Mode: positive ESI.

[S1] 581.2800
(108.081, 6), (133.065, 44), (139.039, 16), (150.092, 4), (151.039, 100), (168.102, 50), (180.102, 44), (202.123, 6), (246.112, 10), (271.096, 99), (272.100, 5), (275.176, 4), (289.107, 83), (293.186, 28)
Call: Not annotated. Observed at 235 s.

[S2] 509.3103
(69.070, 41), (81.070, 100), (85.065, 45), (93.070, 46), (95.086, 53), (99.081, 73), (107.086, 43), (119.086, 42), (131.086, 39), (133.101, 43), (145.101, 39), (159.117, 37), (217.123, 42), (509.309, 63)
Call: The ion is C28H45O8+. Observed at 240 s.
Assigned peaks: m/z 69.070 C5H9+; m/z 81.070 C6H9+; m/z 85.065 C5H9O+; m/z 93.070 C7H9+; m/z 95.086 C7H11+; m/z 99.081 C6H11O+; m/z 107.086 C8H11+; m/z 119.086 C9H11+; m/z 131.086 C10H11+; m/z 145.101 C11H13+; m/z 159.117 C12H15+; m/z 217.123 C14H17O2+; m/z 509.309 C28H45O8+ (precursor)

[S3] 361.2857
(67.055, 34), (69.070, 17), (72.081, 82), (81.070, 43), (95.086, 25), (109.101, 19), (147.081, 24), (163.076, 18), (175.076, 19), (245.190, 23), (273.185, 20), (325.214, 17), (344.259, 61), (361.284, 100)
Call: Best ion formula, uncertain: C22H37N2O2+. Observed at 242 s.
Assigned peaks: m/z 67.055 C5H7+; m/z 69.070 C5H9+; m/z 72.081 C4H10N+; m/z 81.070 C6H9+; m/z 95.086 C7H11+; m/z 109.101 C8H13+; m/z 147.081 C10H11O+; m/z 163.076 C10H11O2+; m/z 175.076 C11H11O2+; m/z 245.190 C17H25O+; m/z 273.185 C18H25O2+ loss of C4H12N2; m/z 344.259 C22H34NO2+ loss of NH3; m/z 361.284 C22H37N2O2+ (precursor)

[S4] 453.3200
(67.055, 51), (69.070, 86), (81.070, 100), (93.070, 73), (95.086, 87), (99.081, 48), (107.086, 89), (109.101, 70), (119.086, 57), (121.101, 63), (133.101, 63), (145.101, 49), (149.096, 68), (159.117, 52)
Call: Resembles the [M+H]+ spectrum of Alisol C monoacetate (CC(=O)OC(CC(C)C1=C2CC(O)C3C4(C)CCC(=O)C(C)(C)C4CCC3(C)C2(C)CC1=O)C1OC1(C)C, m/z 529.3524); the precursor differs by -C6H4. Ion C26H45O6+, neutral C26H44O6. The formula is firmer than the structure. Observed at 242 s.
Assigned peaks: m/z 67.055 C5H7+; m/z 69.070 C5H9+; m/z 81.070 C6H9+; m/z 93.070 C7H9+; m/z 95.086 C7H11+; m/z 99.081 C6H11O+; m/z 107.086 C8H11+; m/z 109.101 C8H13+; m/z 119.086 C9H11+; m/z 145.101 C11H13+; m/z 149.096 C10H13O+; m/z 159.117 C12H15+

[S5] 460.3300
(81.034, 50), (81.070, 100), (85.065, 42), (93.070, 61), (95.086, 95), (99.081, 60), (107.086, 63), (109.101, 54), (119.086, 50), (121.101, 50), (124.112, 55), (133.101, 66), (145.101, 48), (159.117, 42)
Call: The ion is C24H46NO7+. Observed at 243 s.
Assigned peaks: m/z 81.034 C5H5O+; m/z 81.070 C6H9+; m/z 85.065 C5H9O+; m/z 93.070 C7H9+; m/z 95.086 C7H11+; m/z 99.081 C6H11O+; m/z 107.086 C8H11+; m/z 109.101 C8H13+; m/z 119.086 C9H11+; m/z 145.101 C11H13+; m/z 159.117 C12H15+

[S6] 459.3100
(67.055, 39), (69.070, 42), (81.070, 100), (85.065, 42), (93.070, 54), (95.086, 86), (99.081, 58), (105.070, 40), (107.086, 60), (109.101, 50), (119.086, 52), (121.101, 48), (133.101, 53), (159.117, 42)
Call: Level 3: related to the [M+H-H2O]+ ion of alisol A 24-acetate, CC(=O)OC(C(O)CC(C)C1=C2CC(O)C3C4(C)CCC(=O)C(C)(C)C4CCC3(C)C2(C)CC1)C(C)(C)O, with -C4H8 (-56.0626 Da). Ion formula C28H43O5+. The link is tentative. Observed at 245 s.
Assigned peaks: m/z 67.055 C5H7+; m/z 69.070 C5H9+; m/z 81.070 C6H9+; m/z 93.070 C7H9+; m/z 95.086 C7H11+; m/z 105.070 C8H9+; m/z 107.086 C8H11+; m/z 109.101 C8H13+; m/z 119.086 C9H11+; m/z 159.117 C12H15+

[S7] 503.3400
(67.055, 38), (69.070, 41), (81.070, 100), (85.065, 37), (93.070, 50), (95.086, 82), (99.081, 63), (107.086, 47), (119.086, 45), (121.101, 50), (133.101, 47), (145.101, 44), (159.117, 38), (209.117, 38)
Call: The ion is C30H47O6+. Observed at 246 s.
Assigned peaks: m/z 67.055 C5H7+; m/z 69.070 C5H9+; m/z 81.070 C6H9+; m/z 85.065 C5H9O+; m/z 93.070 C7H9+; m/z 95.086 C7H11+; m/z 99.081 C6H11O+; m/z 107.086 C8H11+; m/z 119.086 C9H11+; m/z 145.101 C11H13+; m/z 159.117 C12H15+; m/z 209.117 C12H17O3+

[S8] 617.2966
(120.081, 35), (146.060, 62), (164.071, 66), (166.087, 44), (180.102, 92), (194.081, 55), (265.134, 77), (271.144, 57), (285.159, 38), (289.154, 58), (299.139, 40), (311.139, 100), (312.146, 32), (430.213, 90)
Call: C34H41N4O7+; most likely C34H40N4O7 as [M+H]+. No structure assigned. Observed at 246 s.
Assigned peaks: m/z 120.081 C8H10N+; m/z 146.060 C9H8NO+; m/z 164.071 C9H10NO2+; m/z 166.087 C9H12NO2+; m/z 180.102 C10H14NO2+; m/z 194.081 C10H12NO3+; m/z 265.134 C17H17N2O+; m/z 271.144 C16H19N2O2+; m/z 285.159 C17H21N2O2+; m/z 289.154 C16H21N2O3+; m/z 299.139 C17H19N2O3+; m/z 311.139 C18H19N2O3+; m/z 312.146 C15H22NO6+; m/z 430.213 C26H28N3O3+
Structure candidates for C34H40N4O7 [M+H]+, most likely first: C=CC1=C(C)C(Cc2[nH]c(C3c4[nH]c(Cc5[nH]c(C=O)c(C)c5CC)c(C)c4C(O)C3C(=O)O)c(CCC(=O)O)c2C)NC1=O (in silico), p=11%; other, p=89%

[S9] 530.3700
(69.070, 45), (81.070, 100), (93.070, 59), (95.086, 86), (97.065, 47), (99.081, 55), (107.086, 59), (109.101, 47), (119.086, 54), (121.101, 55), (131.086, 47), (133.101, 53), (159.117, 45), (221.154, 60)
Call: Best ion formula, uncertain: C28H52NO8+. Observed at 250 s.
Assigned peaks: m/z 69.070 C5H9+; m/z 81.070 C6H9+; m/z 93.070 C7H9+; m/z 95.086 C7H11+; m/z 97.065 C6H9O+; m/z 99.081 C6H11O+; m/z 107.086 C8H11+; m/z 109.101 C8H13+; m/z 119.086 C9H11+; m/z 131.086 C10H11+; m/z 159.117 C12H15+; m/z 221.154 C14H21O2+

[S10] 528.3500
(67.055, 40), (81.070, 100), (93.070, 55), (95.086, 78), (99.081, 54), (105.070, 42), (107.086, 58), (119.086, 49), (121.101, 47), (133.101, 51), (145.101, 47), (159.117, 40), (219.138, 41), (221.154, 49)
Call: The ion is C28H50NO8+. Observed at 251 s.
Assigned peaks: m/z 67.055 C5H7+; m/z 81.070 C6H9+; m/z 93.070 C7H9+; m/z 95.086 C7H11+; m/z 99.081 C6H11O+; m/z 105.070 C8H9+; m/z 107.086 C8H11+; m/z 119.086 C9H11+; m/z 145.101 C11H13+; m/z 159.117 C12H15+; m/z 219.138 C14H19O2+; m/z 221.154 C14H21O2+

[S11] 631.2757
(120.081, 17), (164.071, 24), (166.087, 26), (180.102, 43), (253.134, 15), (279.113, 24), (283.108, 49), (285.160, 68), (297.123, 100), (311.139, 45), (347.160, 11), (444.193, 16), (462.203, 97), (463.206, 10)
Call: Not annotated. Observed at 252 s.

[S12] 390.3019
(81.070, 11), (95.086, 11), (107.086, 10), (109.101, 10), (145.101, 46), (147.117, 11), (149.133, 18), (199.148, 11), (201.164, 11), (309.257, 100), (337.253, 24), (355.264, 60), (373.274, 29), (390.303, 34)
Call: The ion is C24H40NO3+. Observed at 253 s.
Assigned peaks: m/z 81.070 C6H9+; m/z 95.086 C7H11+; m/z 107.086 C8H11+; m/z 109.101 C8H13+; m/z 145.101 C11H13+; m/z 147.117 C11H15+; m/z 149.133 C11H17+; m/z 199.148 C15H19+; m/z 201.164 C15H21+; m/z 309.257 C23H33+ loss of CH7NO3; m/z 337.253 C24H33O+ loss of 2 H2O + NH3; m/z 355.264 C24H35O2+ loss of H2O + NH3; m/z 373.274 C24H37O3+ loss of NH3; m/z 390.303 C24H40NO3+ (precursor)
Structure candidates, most likely first: CC(CCC(=O)O)C1CCC2C3=CCC4CCCCC4(C)C3CC(=O)C21C as [M+NH4]+ (in silico), p=7%; CC(CCC(=O)O)C1CCC2C3CCC4CC(N)CCC4(C)C3CC(=O)C12C as [M+H]+ (in silico), p=3%; other, p=90%

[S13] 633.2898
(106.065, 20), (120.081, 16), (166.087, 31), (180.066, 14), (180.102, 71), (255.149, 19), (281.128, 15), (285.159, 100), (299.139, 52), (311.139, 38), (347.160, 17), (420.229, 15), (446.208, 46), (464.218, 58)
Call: The ion is C34H41N4O8+. Observed at 255 s.
Assigned peaks: m/z 106.065 C7H8N+; m/z 120.081 C8H10N+; m/z 166.087 C9H12NO2+; m/z 180.066 C9H10NO3+; m/z 180.102 C10H14NO2+; m/z 255.149 C16H19N2O+; m/z 281.128 C17H17N2O2+; m/z 285.159 C17H21N2O2+; m/z 299.139 C17H19N2O3+; m/z 311.139 C18H19N2O3+; m/z 347.160 C18H23N2O5+; m/z 420.229 C25H30N3O3+; m/z 446.208 C26H28N3O4+; m/z 464.218 C26H30N3O5+

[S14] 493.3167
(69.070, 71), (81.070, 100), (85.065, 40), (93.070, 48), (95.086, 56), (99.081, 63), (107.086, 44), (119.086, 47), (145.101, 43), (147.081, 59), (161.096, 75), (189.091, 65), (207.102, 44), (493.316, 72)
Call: C28H45O7+; most likely C28H44O7 as [M+H]+. No structure assigned. Observed at 256 s.
Assigned peaks: m/z 69.070 C5H9+; m/z 81.070 C6H9+; m/z 85.065 C5H9O+; m/z 93.070 C7H9+; m/z 95.086 C7H11+; m/z 99.081 C6H11O+; m/z 107.086 C8H11+; m/z 119.086 C9H11+; m/z 145.101 C11H13+; m/z 147.081 C10H11O+; m/z 161.096 C11H13O+; m/z 189.091 C12H13O2+; m/z 207.102 C12H15O3+; m/z 493.316 C28H45O7+ (precursor)

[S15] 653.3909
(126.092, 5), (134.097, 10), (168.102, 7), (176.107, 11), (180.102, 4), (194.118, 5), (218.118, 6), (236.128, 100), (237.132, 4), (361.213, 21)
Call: Not annotated. Observed at 256 s.

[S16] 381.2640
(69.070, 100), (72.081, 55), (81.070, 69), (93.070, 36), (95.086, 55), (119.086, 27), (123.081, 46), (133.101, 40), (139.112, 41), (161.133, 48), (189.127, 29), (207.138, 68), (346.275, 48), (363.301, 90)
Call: The ion is C22H37O5+. Observed at 257 s.
Assigned peaks: m/z 69.070 C5H9+; m/z 81.070 C6H9+; m/z 93.070 C7H9+; m/z 95.086 C7H11+; m/z 119.086 C9H11+; m/z 123.081 C8H11O+; m/z 139.112 C9H15O+; m/z 161.133 C12H17+; m/z 189.127 C13H17O+; m/z 207.138 C13H19O2+

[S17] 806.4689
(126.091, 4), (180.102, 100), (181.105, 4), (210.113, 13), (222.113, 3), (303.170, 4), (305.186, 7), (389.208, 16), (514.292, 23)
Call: No confident match or formula. Observed at 257 s.

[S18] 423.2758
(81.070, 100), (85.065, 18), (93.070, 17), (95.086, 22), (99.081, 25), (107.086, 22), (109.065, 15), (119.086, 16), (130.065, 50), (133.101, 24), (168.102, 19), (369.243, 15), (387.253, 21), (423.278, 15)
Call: The ion is C24H39O6+. Observed at 261 s.
Assigned peaks: m/z 81.070 C6H9+; m/z 85.065 C5H9O+; m/z 93.070 C7H9+; m/z 95.086 C7H11+; m/z 99.081 C6H11O+; m/z 107.086 C8H11+; m/z 109.065 C7H9O+; m/z 119.086 C9H11+; m/z 369.243 C24H33O3+ loss of 3 H2O; m/z 387.253 C24H35O4+ loss of 2 H2O; m/z 423.278 C24H39O6+ (precursor)

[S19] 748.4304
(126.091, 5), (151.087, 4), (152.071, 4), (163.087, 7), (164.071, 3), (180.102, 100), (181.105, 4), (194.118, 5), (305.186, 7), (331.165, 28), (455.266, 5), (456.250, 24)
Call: Unassigned. Observed at 261 s.

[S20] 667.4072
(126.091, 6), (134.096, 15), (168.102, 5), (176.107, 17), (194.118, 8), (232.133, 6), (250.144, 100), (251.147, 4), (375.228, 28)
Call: Not annotated. Observed at 263 s.

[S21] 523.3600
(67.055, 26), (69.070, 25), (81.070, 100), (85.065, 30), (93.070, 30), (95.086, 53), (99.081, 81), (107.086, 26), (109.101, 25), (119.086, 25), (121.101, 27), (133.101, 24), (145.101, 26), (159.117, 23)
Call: Best formula C30H50O7 as [M+H]+; not identified further. Observed at 264 s.
Assigned peaks: m/z 67.055 C5H7+; m/z 69.070 C5H9+; m/z 81.070 C6H9+; m/z 85.065 C5H9O+; m/z 93.070 C7H9+; m/z 95.086 C7H11+; m/z 99.081 C6H11O+; m/z 107.086 C8H11+; m/z 109.101 C8H13+; m/z 119.086 C9H11+; m/z 145.101 C11H13+; m/z 159.117 C12H15+

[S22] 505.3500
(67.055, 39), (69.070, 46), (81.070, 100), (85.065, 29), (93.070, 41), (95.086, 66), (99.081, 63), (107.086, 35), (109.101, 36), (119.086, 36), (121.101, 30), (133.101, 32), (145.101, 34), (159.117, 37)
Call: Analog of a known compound (CC(C(O)C=CC(C)(C)O)C1CCC2(C)C3C(=O)C=C4C(CCC(O)C4(C)C)C3(C)CCC12C); mass difference +31.9898, +O2. So [M+H]+ of C30H48O6. The formula is firmer than the structure. Observed at 267 s.
Assigned peaks: m/z 67.055 C5H7+; m/z 69.070 C5H9+; m/z 81.070 C6H9+; m/z 93.070 C7H9+; m/z 95.086 C7H11+; m/z 107.086 C8H11+; m/z 109.101 C8H13+; m/z 119.086 C9H11+; m/z 145.101 C11H13+; m/z 159.117 C12H15+

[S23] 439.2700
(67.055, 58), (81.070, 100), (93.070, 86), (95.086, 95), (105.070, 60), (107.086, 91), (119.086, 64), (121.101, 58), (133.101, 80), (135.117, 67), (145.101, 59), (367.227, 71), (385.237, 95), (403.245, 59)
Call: Best ion formula, uncertain: C24H39O7+. Another ion of the same compound would help confirm this. Observed at 269 s.
Assigned peaks: m/z 67.055 C5H7+; m/z 81.070 C6H9+; m/z 93.070 C7H9+; m/z 95.086 C7H11+; m/z 105.070 C8H9+; m/z 107.086 C8H11+; m/z 119.086 C9H11+; m/z 135.117 C10H15+; m/z 145.101 C11H13+; m/z 367.227 C24H31O3+ loss of H8O4; m/z 385.237 C24H33O4+ loss of 3 H2O

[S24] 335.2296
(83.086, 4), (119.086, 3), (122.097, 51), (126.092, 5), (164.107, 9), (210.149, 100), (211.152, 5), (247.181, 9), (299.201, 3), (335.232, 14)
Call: Unassigned. Observed at 272 s.

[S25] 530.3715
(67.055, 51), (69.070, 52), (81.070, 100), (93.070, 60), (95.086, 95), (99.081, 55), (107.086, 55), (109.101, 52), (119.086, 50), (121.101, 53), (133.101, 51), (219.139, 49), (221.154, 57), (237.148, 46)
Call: Best ion formula, uncertain: C28H52NO8+. Observed at 273 s.
Assigned peaks: m/z 67.055 C5H7+; m/z 69.070 C5H9+; m/z 81.070 C6H9+; m/z 93.070 C7H9+; m/z 95.086 C7H11+; m/z 99.081 C6H11O+; m/z 107.086 C8H11+; m/z 109.101 C8H13+; m/z 119.086 C9H11+; m/z 219.139 C14H19O2+; m/z 221.154 C14H21O2+; m/z 237.148 C14H21O3+

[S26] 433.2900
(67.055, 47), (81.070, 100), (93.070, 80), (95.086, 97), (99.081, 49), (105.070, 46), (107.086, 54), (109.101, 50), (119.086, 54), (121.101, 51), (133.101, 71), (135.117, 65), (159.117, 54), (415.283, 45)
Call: Formula only (level 4): ion C24H42NaO5+; adduct uncertain. Observed at 273 s.
Assigned peaks: m/z 67.055 C5H7+; m/z 81.070 C6H9+; m/z 93.070 C7H9+; m/z 95.086 C7H11+; m/z 99.081 C6H11O+; m/z 105.070 C8H9+; m/z 107.086 C8H11+; m/z 109.101 C8H13+; m/z 119.086 C9H11+; m/z 135.117 C10H15+; m/z 159.117 C12H15+; m/z 415.283 C24H40NaO4+ loss of H2O

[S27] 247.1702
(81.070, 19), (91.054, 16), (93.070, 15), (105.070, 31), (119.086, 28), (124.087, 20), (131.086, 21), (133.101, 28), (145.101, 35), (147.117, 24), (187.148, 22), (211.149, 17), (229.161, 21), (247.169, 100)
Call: The ion is C16H23O2+. Observed at 274 s.
Assigned peaks: m/z 81.070 C6H9+; m/z 91.054 C7H7+; m/z 93.070 C7H9+; m/z 105.070 C8H9+; m/z 119.086 C9H11+; m/z 131.086 C10H11+; m/z 145.101 C11H13+; m/z 147.117 C11H15+; m/z 187.148 C14H19+ loss of C2H4O2; m/z 211.149 C16H19+ loss of 2 H2O; m/z 247.169 C16H23O2+ (precursor)

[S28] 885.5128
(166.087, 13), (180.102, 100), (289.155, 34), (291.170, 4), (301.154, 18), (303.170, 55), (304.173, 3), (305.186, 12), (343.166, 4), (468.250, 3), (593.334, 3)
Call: Unassigned. Observed at 281 s.

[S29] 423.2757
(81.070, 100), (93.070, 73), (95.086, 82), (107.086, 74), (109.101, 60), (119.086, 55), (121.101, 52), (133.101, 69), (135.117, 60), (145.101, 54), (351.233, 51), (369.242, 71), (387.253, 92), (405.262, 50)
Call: The ion is C24H39O6+. Observed at 281 s.
Assigned peaks: m/z 81.070 C6H9+; m/z 93.070 C7H9+; m/z 95.086 C7H11+; m/z 107.086 C8H11+; m/z 109.101 C8H13+; m/z 119.086 C9H11+; m/z 135.117 C10H15+; m/z 145.101 C11H13+; m/z 351.233 C24H31O2+ loss of H8O4; m/z 369.242 C24H33O3+ loss of 3 H2O; m/z 387.253 C24H35O4+ loss of 2 H2O; m/z 405.262 C24H37O5+ loss of H2O

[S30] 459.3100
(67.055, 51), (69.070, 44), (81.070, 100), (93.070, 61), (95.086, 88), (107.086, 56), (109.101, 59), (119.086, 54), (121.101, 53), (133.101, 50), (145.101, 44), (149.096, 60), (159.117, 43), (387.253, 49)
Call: The ion is C28H43O5+. Observed at 285 s.
Assigned peaks: m/z 67.055 C5H7+; m/z 69.070 C5H9+; m/z 81.070 C6H9+; m/z 93.070 C7H9+; m/z 95.086 C7H11+; m/z 107.086 C8H11+; m/z 109.101 C8H13+; m/z 119.086 C9H11+; m/z 145.101 C11H13+; m/z 149.096 C10H13O+; m/z 159.117 C12H15+; m/z 387.253 C24H35O4+ loss of C4H8O

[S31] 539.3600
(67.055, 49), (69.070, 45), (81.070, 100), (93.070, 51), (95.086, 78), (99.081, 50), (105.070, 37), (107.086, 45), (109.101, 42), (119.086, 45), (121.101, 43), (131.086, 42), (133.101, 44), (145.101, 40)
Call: The ion is C30H51O8+. Another ion of the same compound would help confirm this. Observed at 285 s.
Assigned peaks: m/z 67.055 C5H7+; m/z 69.070 C5H9+; m/z 81.070 C6H9+; m/z 93.070 C7H9+; m/z 95.086 C7H11+; m/z 99.081 C6H11O+; m/z 105.070 C8H9+; m/z 107.086 C8H11+; m/z 109.101 C8H13+; m/z 119.086 C9H11+; m/z 131.086 C10H11+; m/z 145.101 C11H13+

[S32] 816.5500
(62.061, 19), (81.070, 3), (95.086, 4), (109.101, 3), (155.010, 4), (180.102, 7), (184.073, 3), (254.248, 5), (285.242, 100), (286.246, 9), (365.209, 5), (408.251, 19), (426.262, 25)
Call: Not annotated. Observed at 286 s.

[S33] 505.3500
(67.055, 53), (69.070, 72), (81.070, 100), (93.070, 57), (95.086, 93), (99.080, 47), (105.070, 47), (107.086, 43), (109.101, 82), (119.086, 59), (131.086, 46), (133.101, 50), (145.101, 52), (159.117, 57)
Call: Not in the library, but it fragments like a known compound (CC(C(O)C=CC(C)(C)O)C1CCC2(C)C3C(=O)C=C4C(CCC(O)C4(C)C)C3(C)CCC12C) offset by +31.9898 = +O2. Formula C30H48O6, [M+H]+. Reads as two more oxygens. The formula is firmer than the structure. Observed at 288 s.
Assigned peaks: m/z 67.055 C5H7+; m/z 69.070 C5H9+; m/z 81.070 C6H9+; m/z 93.070 C7H9+; m/z 95.086 C7H11+; m/z 105.070 C8H9+; m/z 107.086 C8H11+; m/z 109.101 C8H13+; m/z 119.086 C9H11+; m/z 131.086 C10H11+; m/z 145.101 C11H13+; m/z 159.117 C12H15+

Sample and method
MS platform: Q Exactive
Run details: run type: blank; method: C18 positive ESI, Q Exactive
Dataset: Amerindians UrbanizationGradient
Tags: feces, urine, skin, urban
Repository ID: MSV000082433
